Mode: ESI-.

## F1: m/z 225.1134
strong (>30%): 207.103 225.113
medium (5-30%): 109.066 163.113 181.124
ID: Likely formula C12H18O4 ([M-H]-, ion C12H17O4-).
Peaks:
  109.066 = C7H9O-
  163.113 = C11H15O-
  181.124 = C11H17O2-
  207.103 = C12H15O3-
  225.113 = precursor
Chance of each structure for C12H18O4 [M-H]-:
  7-(2-hydroxy-5-oxocyclopenten-1-yl)heptanoic acid, O=C(O)CCCCCCC1=C(O)CCC1=O, p=0.16
  6-(2-formyl-5-oxocyclopentyl)hexanoic acid, O=CC1CCC(=O)C1CCCCCC(=O)O, p=0.07
  7-(4-hydroxy-5-oxocyclopenten-1-yl)heptanoic acid, O=C(O)CCCCCCC1=CCC(O)C1=O, p=0.03
  not listed, p=0.74

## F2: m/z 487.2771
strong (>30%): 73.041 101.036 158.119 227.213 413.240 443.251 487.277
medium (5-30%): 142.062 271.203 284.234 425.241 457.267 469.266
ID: Ion formula C22H39N4O8-; adduct and structure open.
Peaks:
  73.041 = C2H5N2O-
  101.036 = C3H5N2O2-
  142.062 = C5H8N3O2-
  158.119 = C8H16NO2-
  227.213 = C13H27N2O-
  271.203 = C14H27N2O3-
  284.234 = C15H30N3O2-
  413.240 = C19H33N4O6-
  425.241 = C20H33N4O6-
  443.251 = C20H35N4O7-
  457.267 = C21H37N4O7-
  469.266 = C22H37N4O7-
  487.277 = precursor

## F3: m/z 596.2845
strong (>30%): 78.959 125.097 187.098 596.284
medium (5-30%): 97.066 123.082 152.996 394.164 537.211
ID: Ion formula C26H47NO12P-; adduct and structure open. Likely class: Glycerophospholipids.
Peaks:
  78.959 = O3P-
  97.066 = C6H9O-
  123.082 = C8H11O-
  125.097 = C8H13O-
  152.996 = C3H6O5P-
  187.098 = C9H15O4-
  394.164 = C16H29NO8P-
  537.211 = C23H38O12P-
  596.284 = precursor

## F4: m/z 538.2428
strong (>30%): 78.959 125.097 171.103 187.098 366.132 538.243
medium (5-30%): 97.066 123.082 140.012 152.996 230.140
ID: Ion formula C23H41NO11P-; adduct and structure open. Likely class: Glycerophospholipids.
Peaks:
  78.959 = O3P-
  97.066 = C6H9O-
  123.082 = C8H11O-
  125.097 = C8H13O-
  140.012 = C2H7NO4P-
  152.996 = C3H6O5P-
  171.103 = C9H15O3-
  187.098 = C9H15O4-
  230.140 = C11H20NO4-
  366.132 = C14H25NO8P-
  538.243 = precursor

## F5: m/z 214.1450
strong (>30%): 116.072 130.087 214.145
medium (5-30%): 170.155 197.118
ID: Likely formula C11H21NO3 ([M-H]-, ion C11H20NO3-).
Peaks:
  116.072 = C5H10NO2-
  130.087 = C6H12NO2-
  170.155 = C10H20NO-
  197.118 = C11H17O3-
  214.145 = precursor

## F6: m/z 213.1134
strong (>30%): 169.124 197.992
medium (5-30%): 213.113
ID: Likely formula C11H18O4 ([M-H]-, ion C11H17O4-).
Peaks:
  169.124 = C10H17O2-
  213.113 = precursor
Chance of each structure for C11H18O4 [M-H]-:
  2,2'-(3-methylcyclohexane-1,1-diyl)diacetic acid, CC1CCCC(CC(=O)O)(CC(=O)O)C1, p=0.14
  Piliformic-acid, CCCCCC=C(C(=O)O)C(C)C(=O)O, p=0.04
  not listed, p=0.82

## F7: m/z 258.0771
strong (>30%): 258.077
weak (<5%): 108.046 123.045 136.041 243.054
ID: Ion formula C14H12NO4-; adduct and structure open. Likely class: Benzene and substituted derivatives.
Peaks:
  108.046 = C6H6NO-
  123.045 = C7H7O2-
  136.041 = C7H6NO2-
  243.054 = C13H9NO4-•
  258.077 = precursor

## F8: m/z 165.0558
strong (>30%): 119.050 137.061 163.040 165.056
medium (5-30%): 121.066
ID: Ion formula C9H9O3-; adduct and structure open.
Peaks:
  119.050 = C8H7O-
  121.066 = C8H9O-
  137.061 = C8H9O2-
  165.056 = precursor
